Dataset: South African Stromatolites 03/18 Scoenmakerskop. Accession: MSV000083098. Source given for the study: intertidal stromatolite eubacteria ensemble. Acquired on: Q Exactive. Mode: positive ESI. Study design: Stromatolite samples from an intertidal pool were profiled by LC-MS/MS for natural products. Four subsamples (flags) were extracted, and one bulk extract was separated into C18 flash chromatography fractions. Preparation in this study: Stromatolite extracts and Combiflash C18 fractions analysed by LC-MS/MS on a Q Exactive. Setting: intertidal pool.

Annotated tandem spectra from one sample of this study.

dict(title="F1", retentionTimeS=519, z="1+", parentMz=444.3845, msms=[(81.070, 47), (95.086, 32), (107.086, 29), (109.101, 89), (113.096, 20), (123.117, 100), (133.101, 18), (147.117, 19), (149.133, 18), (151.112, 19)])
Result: The ion is C29H50NO2+. Class: Prenol lipids. (p = 0.98).
Assigned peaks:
81.070 C6H9+
95.086 C7H11+
107.086 C8H11+
109.101 C8H13+
113.096 C7H13O+
123.117 C9H15+
133.101 C10H13+
147.117 C11H15+
149.133 C11H17+
151.112 C10H15O+

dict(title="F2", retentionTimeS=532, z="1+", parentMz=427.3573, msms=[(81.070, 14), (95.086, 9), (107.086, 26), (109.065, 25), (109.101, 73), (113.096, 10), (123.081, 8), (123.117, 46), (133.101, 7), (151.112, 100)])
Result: The ion is C29H47O2+. (p = 0.99).
Assigned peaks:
81.070 C6H9+
95.086 C7H11+
107.086 C8H11+
109.065 C7H9O+
109.101 C8H13+
113.096 C7H13O+
123.081 C8H11O+
123.117 C9H15+
133.101 C10H13+
151.112 C10H15O+

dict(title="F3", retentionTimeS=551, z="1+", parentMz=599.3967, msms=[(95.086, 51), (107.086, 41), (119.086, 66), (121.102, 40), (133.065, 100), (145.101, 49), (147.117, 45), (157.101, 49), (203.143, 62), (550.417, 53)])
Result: The ion is C36H55O7+. (p = 0.96).
Assigned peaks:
95.086 C7H11+
107.086 C8H11+
119.086 C9H11+
121.102 C9H13+
133.065 C9H9O+
145.101 C11H13+
147.117 C11H15+
157.101 C12H13+
203.143 C14H19O+

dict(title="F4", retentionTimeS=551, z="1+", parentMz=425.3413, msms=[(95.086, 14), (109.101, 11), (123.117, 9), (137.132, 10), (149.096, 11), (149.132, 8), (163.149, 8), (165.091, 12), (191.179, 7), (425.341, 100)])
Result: C29H45O2+; most likely C29H44O2 as [M+H]+. No structure assigned. (p = 0.91).
Assigned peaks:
95.086 C7H11+
109.101 C8H13+
123.117 C9H15+
137.132 C10H17+
149.096 C10H13O+
149.132 C11H17+
163.149 C12H19+
165.091 C10H13O2+
191.179 C14H23+
425.341 C29H45O2+ precursor
Chance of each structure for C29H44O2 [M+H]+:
CC(=O)C1=C2C3CCC4C5(C)CCCC(C)(C)C5CCC4(C)C3(C)CCC2(C)CC1=O (in silico), p=0.13
CC(C)C1=C2C3CCC4C(C)(CCC5C(C)(C)CCCC54C)C3CCC2(C=O)CC1=O, p=0.08
CC1(C)CCCC2(C)C1CCC1(C)C2C(=O)C=C2C3CC(C=O)CCC3(C)CCC21C, p=0.07
CC(C)=CCCC(C)C1CCC2C3CC=C4C(C)(C)C(=O)CC(=O)C4(C)C3CCC12C, p=0.06
CC1C(=O)CC(=O)C2C1=CCC1C2(C)CCC2(C)C3CC(C)(C)CCC3(C)CCC12C (in silico), p=0.03
not listed, p=0.63

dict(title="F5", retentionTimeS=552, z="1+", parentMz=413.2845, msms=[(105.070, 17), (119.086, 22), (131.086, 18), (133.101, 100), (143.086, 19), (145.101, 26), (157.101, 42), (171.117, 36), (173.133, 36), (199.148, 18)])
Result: Formula only (level 4): ion C30H37O+; adduct uncertain.
Assigned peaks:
105.070 C8H9+
119.086 C9H11+
131.086 C10H11+
133.101 C10H13+
143.086 C11H11+
145.101 C11H13+
157.101 C12H13+
171.117 C13H15+
173.133 C13H17+
199.148 C15H19+

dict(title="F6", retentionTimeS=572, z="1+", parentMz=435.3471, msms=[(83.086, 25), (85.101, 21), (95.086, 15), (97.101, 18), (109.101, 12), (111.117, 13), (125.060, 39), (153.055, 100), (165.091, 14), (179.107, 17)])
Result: The ion is C27H47O4+. (p = 0.92).
Assigned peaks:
83.086 C6H11+
85.101 C6H13+
95.086 C7H11+
97.101 C7H13+
109.101 C8H13+
111.117 C8H15+
125.060 C7H9O2+
153.055 C8H9O3+
165.091 C10H13O2+
179.107 C11H15O2+

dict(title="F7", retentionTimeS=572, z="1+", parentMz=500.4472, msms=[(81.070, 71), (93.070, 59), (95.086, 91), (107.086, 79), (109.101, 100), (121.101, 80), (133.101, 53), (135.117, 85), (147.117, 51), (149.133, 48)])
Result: The ion is C33H58NO2+. Class: Prenol lipids. (p = 0.97).
Assigned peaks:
81.070 C6H9+
93.070 C7H9+
95.086 C7H11+
107.086 C8H11+
109.101 C8H13+
121.101 C9H13+
133.101 C10H13+
135.117 C10H15+
147.117 C11H15+
149.133 C11H17+

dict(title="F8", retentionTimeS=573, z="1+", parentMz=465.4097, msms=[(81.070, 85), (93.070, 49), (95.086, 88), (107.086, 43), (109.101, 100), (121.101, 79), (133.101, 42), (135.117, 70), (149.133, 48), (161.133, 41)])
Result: The ion is C33H53O+. This ion alone may not settle the call. (p = 0.94).
Assigned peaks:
81.070 C6H9+
93.070 C7H9+
95.086 C7H11+
107.086 C8H11+
109.101 C8H13+
121.101 C9H13+
133.101 C10H13+
135.117 C10H15+
149.133 C11H17+
161.133 C12H17+

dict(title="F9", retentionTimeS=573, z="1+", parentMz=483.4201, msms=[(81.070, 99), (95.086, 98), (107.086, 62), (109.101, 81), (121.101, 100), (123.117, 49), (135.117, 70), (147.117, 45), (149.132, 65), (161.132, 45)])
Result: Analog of 17(21)-Hopen-6-one (CC(C)C1=C2CCC3(C)C(CCC4C5(C)CCCC(C)(C)C5C(=O)CC43C)C2(C)CC1); mass difference +58.0419, +C3H6O. So [M+H]+ of C33H54O2. The scaffold is a hypothesis.
Assigned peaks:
81.070 C6H9+
95.086 C7H11+
107.086 C8H11+
109.101 C8H13+
121.101 C9H13+
123.117 C9H15+
135.117 C10H15+
147.117 C11H15+
149.132 C11H17+
161.132 C12H17+

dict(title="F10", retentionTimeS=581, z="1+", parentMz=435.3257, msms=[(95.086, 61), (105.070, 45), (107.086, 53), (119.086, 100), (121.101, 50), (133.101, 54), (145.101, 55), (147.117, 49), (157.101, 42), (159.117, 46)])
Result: The ion is C30H43O2+. Class: Prenol lipids. (p = 1.00).
Assigned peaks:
95.086 C7H11+
105.070 C8H9+
107.086 C8H11+
119.086 C9H11+
121.101 C9H13+
133.101 C10H13+
145.101 C11H13+
147.117 C11H15+
157.101 C12H13+
159.117 C12H15+

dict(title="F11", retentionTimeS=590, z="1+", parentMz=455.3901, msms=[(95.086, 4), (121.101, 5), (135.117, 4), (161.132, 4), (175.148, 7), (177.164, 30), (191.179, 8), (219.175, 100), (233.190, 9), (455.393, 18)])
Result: The ion is C31H51O2+. Class: Prenol lipids. (p = 0.99).
Assigned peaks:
95.086 C7H11+
121.101 C9H13+
161.132 C12H17+
175.148 C13H19+
177.164 C13H21+
191.179 C14H23+
219.175 C15H23O+
233.190 C16H25O+
455.393 C31H51O2+ precursor

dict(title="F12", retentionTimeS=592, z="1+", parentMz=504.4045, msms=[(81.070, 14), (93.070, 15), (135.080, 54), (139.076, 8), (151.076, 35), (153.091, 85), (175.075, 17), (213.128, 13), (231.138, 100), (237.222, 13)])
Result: The ion is C31H54NO4+. (p = 0.96).
Assigned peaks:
81.070 C6H9+
93.070 C7H9+
135.080 C9H11O+
139.076 C8H11O2+
151.076 C9H11O2+
153.091 C9H13O2+
175.075 C11H11O2+
213.128 C15H17O+
231.138 C15H19O2+
237.222 C16H29O+

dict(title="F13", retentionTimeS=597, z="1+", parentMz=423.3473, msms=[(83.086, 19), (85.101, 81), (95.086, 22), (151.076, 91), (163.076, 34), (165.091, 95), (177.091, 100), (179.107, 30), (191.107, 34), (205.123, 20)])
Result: Ion formula probably C26H47O4+. (p = 0.89).
Assigned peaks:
83.086 C6H11+
85.101 C6H13+
95.086 C7H11+
151.076 C9H11O2+
163.076 C10H11O2+
165.091 C10H13O2+
177.091 C11H13O2+
179.107 C11H15O2+
191.107 C12H15O2+
205.123 C13H17O2+

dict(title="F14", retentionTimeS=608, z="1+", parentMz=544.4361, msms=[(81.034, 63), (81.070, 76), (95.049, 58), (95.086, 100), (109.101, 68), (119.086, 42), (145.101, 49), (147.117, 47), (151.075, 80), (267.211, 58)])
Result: Ion formula probably C34H58NO4+. (p = 0.76).
Assigned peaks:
81.034 C5H5O+
81.070 C6H9+
95.049 C6H7O+
95.086 C7H11+
109.101 C8H13+
119.086 C9H11+
145.101 C11H13+
147.117 C11H15+
151.075 C9H11O2+
267.211 C20H27+

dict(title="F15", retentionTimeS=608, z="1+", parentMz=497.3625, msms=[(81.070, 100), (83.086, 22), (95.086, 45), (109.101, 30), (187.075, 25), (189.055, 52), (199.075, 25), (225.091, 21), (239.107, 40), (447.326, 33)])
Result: The ion is C32H49O4+. Class: Prenol lipids. (p = 0.97).
Assigned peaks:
81.070 C6H9+
83.086 C6H11+
95.086 C7H11+
109.101 C8H13+
187.075 C12H11O2+
189.055 C11H9O3+
199.075 C13H11O2+
225.091 C15H13O2+
239.107 C16H15O2+
447.326 C31H43O2+ (loss of CH6O2)

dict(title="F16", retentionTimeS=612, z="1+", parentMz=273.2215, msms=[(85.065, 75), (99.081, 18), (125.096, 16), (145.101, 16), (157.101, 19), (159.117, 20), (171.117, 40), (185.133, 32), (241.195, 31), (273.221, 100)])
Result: The ion is C19H29O+. (p = 0.99).
Assigned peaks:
85.065 C5H9O+ (loss of C14H20)
99.081 C6H11O+ (loss of C13H18)
125.096 C8H13O+ (loss of C11H16)
145.101 C11H13+ (loss of C8H16O)
157.101 C12H13+ (loss of C7H16O)
159.117 C12H15+ (loss of C7H14O)
171.117 C13H15+ (loss of C6H14O)
185.133 C14H17+ (loss of C5H12O)
241.195 C18H25+ (loss of CH4O)
273.221 C19H29O+ precursor

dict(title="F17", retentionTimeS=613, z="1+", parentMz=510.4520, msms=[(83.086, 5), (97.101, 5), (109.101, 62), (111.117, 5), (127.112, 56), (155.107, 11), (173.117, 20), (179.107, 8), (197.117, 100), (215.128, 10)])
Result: Level 4: C31H60NO4+.
Assigned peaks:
83.086 C6H11+
97.101 C7H13+
109.101 C8H13+
111.117 C8H15+
127.112 C8H15O+
155.107 C9H15O2+
173.117 C9H17O3+
179.107 C11H15O2+
197.117 C11H17O3+
215.128 C11H19O4+

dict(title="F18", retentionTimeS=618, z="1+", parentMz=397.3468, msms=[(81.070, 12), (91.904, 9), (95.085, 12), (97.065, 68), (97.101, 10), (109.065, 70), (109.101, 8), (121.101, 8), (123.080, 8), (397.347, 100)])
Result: The ion is C28H45O+. (p = 1.00).
Assigned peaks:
81.070 C6H9+
95.085 C7H11+
97.065 C6H9O+
97.101 C7H13+
109.065 C7H9O+
109.101 C8H13+
121.101 C9H13+
123.080 C8H11O+
397.347 C28H45O+ precursor

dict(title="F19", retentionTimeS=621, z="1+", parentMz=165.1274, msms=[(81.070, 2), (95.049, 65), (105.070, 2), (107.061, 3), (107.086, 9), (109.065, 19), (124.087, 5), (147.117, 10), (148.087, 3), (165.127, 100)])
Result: The ion is C11H17O+. (p = 1.00).
Assigned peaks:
95.049 C6H7O+ (loss of C5H10)
107.086 C8H11+ (loss of C3H6O)
109.065 C7H9O+ (loss of C4H8)
147.117 C11H15+ (loss of H2O)
165.127 C11H17O+ precursor

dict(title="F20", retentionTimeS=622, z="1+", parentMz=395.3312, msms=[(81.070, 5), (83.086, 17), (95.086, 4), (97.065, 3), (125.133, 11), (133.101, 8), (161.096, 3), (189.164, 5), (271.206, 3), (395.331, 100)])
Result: The ion is C28H43O+. Class: Steroids and steroid derivatives. (p = 1.00).
Assigned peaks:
81.070 C6H9+
83.086 C6H11+
95.086 C7H11+
97.065 C6H9O+
125.133 C9H17+
133.101 C10H13+
161.096 C11H13O+
189.164 C14H21+
271.206 C19H27O+ (loss of C9H16)
395.331 C28H43O+ precursor

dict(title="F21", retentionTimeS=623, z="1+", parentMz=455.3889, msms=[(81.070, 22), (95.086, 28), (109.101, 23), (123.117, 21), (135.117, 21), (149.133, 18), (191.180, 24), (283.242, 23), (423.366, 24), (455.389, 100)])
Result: The ion is C31H51O2+. (p = 1.00).
Assigned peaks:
81.070 C6H9+
95.086 C7H11+
109.101 C8H13+
123.117 C9H15+
135.117 C10H15+
149.133 C11H17+
191.180 C14H23+
283.242 C21H31+ (loss of C10H20O2)
455.389 C31H51O2+ precursor

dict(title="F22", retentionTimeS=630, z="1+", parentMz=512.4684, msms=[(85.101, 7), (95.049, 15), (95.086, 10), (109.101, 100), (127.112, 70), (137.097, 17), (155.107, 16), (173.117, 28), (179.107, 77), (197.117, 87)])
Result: Ion formula probably C31H62NO4+. (p = 0.89).
Assigned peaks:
85.101 C6H13+
95.049 C6H7O+
95.086 C7H11+
109.101 C8H13+
127.112 C8H15O+
137.097 C9H13O+
155.107 C9H15O2+
173.117 C9H17O3+
179.107 C11H15O2+
197.117 C11H17O3+

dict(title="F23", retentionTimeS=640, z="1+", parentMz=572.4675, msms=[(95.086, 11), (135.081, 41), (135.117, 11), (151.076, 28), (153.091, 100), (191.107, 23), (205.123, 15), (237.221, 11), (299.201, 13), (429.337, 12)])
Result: C36H62NO4+; most likely C36H58O4 as [M+NH4]+. No structure assigned. (p = 0.83).
Assigned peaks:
95.086 C7H11+
135.081 C9H11O+
135.117 C10H15+
151.076 C9H11O2+
153.091 C9H13O2+
191.107 C12H15O2+
205.123 C13H17O2+
237.221 C16H29O+
299.201 C20H27O2+
429.337 C28H45O3+ (loss of C8H17NO)

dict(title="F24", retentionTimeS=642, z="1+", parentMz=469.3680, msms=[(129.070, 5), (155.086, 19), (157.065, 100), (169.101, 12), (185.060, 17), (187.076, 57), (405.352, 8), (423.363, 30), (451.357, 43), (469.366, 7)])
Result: The ion is C31H49O3+. (p = 0.99).
Assigned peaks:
129.070 C10H9+
155.086 C12H11+
157.065 C11H9O+
169.101 C13H13+
185.060 C12H9O2+
187.076 C12H11O2+
405.352 C30H45+ (loss of CH2O2 + H2O)
423.363 C30H47O+ (loss of CH2O2)
451.357 C31H47O2+ (loss of H2O)
469.366 C31H49O3+ precursor
Chance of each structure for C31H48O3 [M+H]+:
3-hydroxy-2-methyl-3-phytyl-2,3-dihydro-1,4-naphthoquinone, CC(=CCC1(O)C(=O)c2ccccc2C(=O)C1C)CCCC(C)CCCC(C)CCCC(C)C, p=0.24
2-Hydroxy-vitamin K, CC(=CCC1C(=O)c2ccccc2C(=O)C1(C)O)CCCC(C)CCCC(C)CCCC(C)C, p=0.14
CC(=CCC12OC1(C)C(O)c1ccccc1C2=O)CCCC(C)CCCC(C)CCCC(C)C (in silico), p=0.03
not listed, p=0.59

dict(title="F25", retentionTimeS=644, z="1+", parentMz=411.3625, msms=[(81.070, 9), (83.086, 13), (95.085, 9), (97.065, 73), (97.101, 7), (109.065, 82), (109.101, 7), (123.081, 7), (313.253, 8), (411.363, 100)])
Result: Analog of Brassicasterol (CC(C)C(C)C=CC(C)C1CCC2C3CC=C4CC(O)CCC4(C)C3CCC12C); mass difference +12.0000, +C. Likely C29H46O, observed as [M+H]+. The formula is firmer than the structure.
Assigned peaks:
81.070 C6H9+
83.086 C6H11+
95.085 C7H11+
97.065 C6H9O+
97.101 C7H13+
109.065 C7H9O+
109.101 C8H13+
123.081 C8H11O+
411.363 C29H47O+ precursor

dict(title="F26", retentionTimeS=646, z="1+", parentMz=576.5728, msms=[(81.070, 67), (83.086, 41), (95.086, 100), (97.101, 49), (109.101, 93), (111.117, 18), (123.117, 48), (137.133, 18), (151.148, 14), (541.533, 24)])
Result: The ion is C38H74NO2+. (p = 0.96).
Assigned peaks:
81.070 C6H9+
83.086 C6H11+
95.086 C7H11+
97.101 C7H13+
109.101 C8H13+
111.117 C8H15+
123.117 C9H15+
137.133 C10H17+
151.148 C11H19+
541.533 C38H69O+ (loss of H2O + NH3)

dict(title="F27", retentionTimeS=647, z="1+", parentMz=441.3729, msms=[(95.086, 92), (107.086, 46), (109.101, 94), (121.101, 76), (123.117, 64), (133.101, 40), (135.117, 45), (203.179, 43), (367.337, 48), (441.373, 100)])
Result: The ion is C30H49O2+. Class: Prenol lipids. (p = 1.00).
Assigned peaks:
95.086 C7H11+
107.086 C8H11+
109.101 C8H13+
121.101 C9H13+
123.117 C9H15+
133.101 C10H13+
135.117 C10H15+
203.179 C15H23+
367.337 C27H43+ (loss of C3H6O2)
441.373 C30H49O2+ precursor

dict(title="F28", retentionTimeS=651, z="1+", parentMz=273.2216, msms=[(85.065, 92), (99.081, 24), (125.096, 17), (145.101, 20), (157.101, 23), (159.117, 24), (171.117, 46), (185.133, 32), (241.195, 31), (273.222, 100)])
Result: The ion is C19H29O+. (p = 0.99).
Assigned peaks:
85.065 C5H9O+ (loss of C14H20)
99.081 C6H11O+ (loss of C13H18)
125.096 C8H13O+ (loss of C11H16)
145.101 C11H13+ (loss of C8H16O)
157.101 C12H13+ (loss of C7H16O)
159.117 C12H15+ (loss of C7H14O)
171.117 C13H15+ (loss of C6H14O)
185.133 C14H17+ (loss of C5H12O)
241.195 C18H25+ (loss of CH4O)
273.222 C19H29O+ precursor

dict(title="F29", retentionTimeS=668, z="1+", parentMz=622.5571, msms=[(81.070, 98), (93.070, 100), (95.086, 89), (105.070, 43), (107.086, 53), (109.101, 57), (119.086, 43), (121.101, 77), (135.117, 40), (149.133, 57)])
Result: Precursor ion composition C42H72NO2+; no structure assigned.
Assigned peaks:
81.070 C6H9+
93.070 C7H9+
95.086 C7H11+
105.070 C8H9+
107.086 C8H11+
109.101 C8H13+
119.086 C9H11+
121.101 C9H13+
135.117 C10H15+
149.133 C11H17+

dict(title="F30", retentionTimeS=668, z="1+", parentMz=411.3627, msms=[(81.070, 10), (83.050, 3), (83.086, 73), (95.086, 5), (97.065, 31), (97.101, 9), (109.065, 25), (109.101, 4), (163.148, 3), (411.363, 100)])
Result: The ion is C29H47O+. Class: Steroids and steroid derivatives. (p = 1.00).
Assigned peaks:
81.070 C6H9+
83.050 C5H7O+
83.086 C6H11+
95.086 C7H11+
97.065 C6H9O+
97.101 C7H13+
109.065 C7H9O+
109.101 C8H13+
163.148 C12H19+
411.363 C29H47O+ precursor

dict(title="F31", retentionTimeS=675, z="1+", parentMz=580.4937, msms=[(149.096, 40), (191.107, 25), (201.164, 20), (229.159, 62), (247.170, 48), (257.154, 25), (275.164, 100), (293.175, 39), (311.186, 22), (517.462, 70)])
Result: C35H66NO5+; most likely C35H62O5 as [M+NH4]+. No structure assigned. (p = 0.98).
Assigned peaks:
149.096 C10H13O+
191.107 C12H15O2+
201.164 C15H21+
229.159 C16H21O+
247.170 C16H23O2+
257.154 C17H21O2+
275.164 C17H23O3+
293.175 C17H25O4+
311.186 C17H27O5+
517.462 C34H61O3+ (loss of CH5NO2)

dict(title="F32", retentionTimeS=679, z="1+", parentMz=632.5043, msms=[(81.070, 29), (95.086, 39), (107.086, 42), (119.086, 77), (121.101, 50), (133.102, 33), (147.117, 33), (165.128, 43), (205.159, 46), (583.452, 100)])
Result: C42H66NO3+; most likely C42H62O3 as [M+NH4]+. No structure assigned. Class: Prenol lipids. (p = 0.92).
Assigned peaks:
81.070 C6H9+
95.086 C7H11+
107.086 C8H11+
119.086 C9H11+
121.101 C9H13+
133.102 C10H13+
147.117 C11H15+
165.128 C11H17O+
205.159 C14H21O+
583.452 C41H59O2+ (loss of CH7NO)

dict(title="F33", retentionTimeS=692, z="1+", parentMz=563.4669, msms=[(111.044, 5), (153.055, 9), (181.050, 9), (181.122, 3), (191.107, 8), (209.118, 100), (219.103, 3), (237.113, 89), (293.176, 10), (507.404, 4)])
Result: The ion is C35H63O5+. (p = 0.98).
Assigned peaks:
111.044 C6H7O2+
153.055 C8H9O3+
181.050 C9H9O4+
191.107 C12H15O2+
209.118 C12H17O3+
237.113 C13H17O4+
293.176 C17H25O4+
507.404 C31H55O5+ (loss of C4H8)

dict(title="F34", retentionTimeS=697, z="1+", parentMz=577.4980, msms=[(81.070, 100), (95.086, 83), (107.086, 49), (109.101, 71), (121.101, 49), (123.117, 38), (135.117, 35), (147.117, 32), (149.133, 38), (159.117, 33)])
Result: Ion formula probably C40H65O2+. (p = 0.74).
Assigned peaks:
81.070 C6H9+
95.086 C7H11+
107.086 C8H11+
109.101 C8H13+
121.101 C9H13+
123.117 C9H15+
135.117 C10H15+
147.117 C11H15+
149.133 C11H17+
159.117 C12H15+

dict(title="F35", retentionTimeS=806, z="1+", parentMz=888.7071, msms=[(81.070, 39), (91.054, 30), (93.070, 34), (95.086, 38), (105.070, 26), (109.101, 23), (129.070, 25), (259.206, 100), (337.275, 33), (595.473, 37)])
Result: C57H94NO6+; most likely C57H90O6 as [M+NH4]+. No structure assigned. (p = 0.97).
Assigned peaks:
81.070 C6H9+
91.054 C7H7+
93.070 C7H9+
95.086 C7H11+
105.070 C8H9+
109.101 C8H13+
129.070 C10H9+
259.206 C18H27O+
337.275 C21H37O3+
595.473 C39H63O4+

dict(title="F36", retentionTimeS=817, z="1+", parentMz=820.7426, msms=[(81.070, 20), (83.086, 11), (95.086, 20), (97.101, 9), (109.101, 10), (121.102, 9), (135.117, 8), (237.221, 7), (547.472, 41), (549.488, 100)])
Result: triacylglycerol; TG 48:2; C51H94O6; [M+NH4]+.
Assigned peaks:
81.070 C6H9+
83.086 C6H11+
95.086 C7H11+
97.101 C7H13+
109.101 C8H13+
121.102 C9H13+
135.117 C10H15+
237.221 C16H29O+
547.472 C35H63O4+
549.488 C35H65O4+

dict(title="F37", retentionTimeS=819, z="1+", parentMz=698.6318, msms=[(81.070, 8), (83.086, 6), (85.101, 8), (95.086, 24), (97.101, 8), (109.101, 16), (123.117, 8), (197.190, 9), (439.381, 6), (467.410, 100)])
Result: [M+NH4]+ of TG 39:0, C42H80O6 (rule-based lipid annotation).
Assigned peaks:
81.070 C6H9+
83.086 C6H11+
85.101 C6H13+
95.086 C7H11+
97.101 C7H13+
109.101 C8H13+
123.117 C9H15+
197.190 C13H25O+
467.410 C29H55O4+
